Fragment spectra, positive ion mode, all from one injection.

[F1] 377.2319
295.2017 16
313.2170 86 C21H29O2+ (CH2O2 + H2O lost)
323.2021 16
339.1930 16
340.2098 12
341.2127 28
342.2434 12
359.2216 100 C22H31O4+ (H2O lost)
360.2283 22 C22H32O4+•
377.2331 85 precursor
Identity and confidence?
Ion formula C22H33O5+; adduct and structure open. It comes off at 4.6 min.

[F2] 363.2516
187.1475 23 C14H19+ (C8H16O4 lost)
213.1632 23 C16H21+ (C6H14O4 lost)
253.1948 22 C19H25+ (C3H10O4 lost)
281.2324 34
299.2352 86 C21H31O+ (CH2O2 + H2O lost)
327.2340 19
328.2341 20
345.2407 100 C22H33O3+ (H2O lost)
346.2480 31 C22H34O3+•
363.2483 29 precursor
Identity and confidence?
Ion formula C22H35O4+; adduct and structure open. It comes off at 4.7 min.

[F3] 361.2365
173.1310 10 C13H17+ (C9H16O4 lost)
269.1931 9
279.2090 13 C21H27+ (CH6O4 lost)
297.2215 51 C21H29O+ (CH2O2 + H2O lost)
298.2260 9
315.2314 55 C21H31O2+ (CH2O2 lost)
316.2339 12
343.2255 100 C22H31O3+ (H2O lost)
344.2282 25
361.2368 49 precursor
What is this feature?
Ion formula C22H33O4+; adduct and structure open. It comes off at 4.8 min.

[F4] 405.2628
223.1495 11
299.2013 11
333.2182 15
351.2307 55 C24H31O2+ (3 H2O lost)
352.2390 20 C24H32O2+•
369.2399 92 C24H33O3+ (2 H2O lost)
370.2457 32
387.2498 100 C24H35O4+ (H2O lost)
388.2561 30
405.2661 57 precursor
Annotation?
C24H36O5, [M+H]+: CC(CCC(=O)O)C1CCC2C3C(=O)C(=O)C4CC(O)CCC4(C)C3CCC12C or an isomer (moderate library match). The isomer 3a-7,12-diketo-cholanic-acid (CC(CCC(=O)O)C1CCC2C3C(=O)CC4CC(O)CCC4(C)C3CC(=O)C12C) fits about as well. It comes off at 5.0 min.

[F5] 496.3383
104.1092 9
124.9993 17 C2H6O4P+
159.1143 6
161.1296 7
184.0714 75 C9H12O4+•
232.1253 7
327.2897 7 C20H39O3+ (C4H12NO4P lost)
379.1549 6
478.3289 15 C24H49NO6P+ (H2O lost)
496.3389 100 precursor
Annotation?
Ion formula C24H51NO7P+; adduct and structure open. It comes off at 5.9 min.

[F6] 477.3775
89.0599 4
98.9831 12
177.1074 3
240.1531 4
283.2617 100 C18H35O2+ (C8H18O5 lost)
283.3051 4
284.2617 12
389.3298 3
474.8142 4
475.2920 10
What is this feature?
Ion formula C26H53O7+; adduct and structure open. Another ion of the same compound would help confirm this. It comes off at 7.6 min.

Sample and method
Source: Homo sapiens
Mass spectrometer: maXis
Preparation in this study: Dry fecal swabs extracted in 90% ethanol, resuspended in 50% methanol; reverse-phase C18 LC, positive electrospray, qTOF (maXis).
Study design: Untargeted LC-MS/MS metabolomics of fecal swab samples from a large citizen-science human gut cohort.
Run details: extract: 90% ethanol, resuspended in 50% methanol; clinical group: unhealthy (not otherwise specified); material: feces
Data set: AmericanGut3K dataset
Accession: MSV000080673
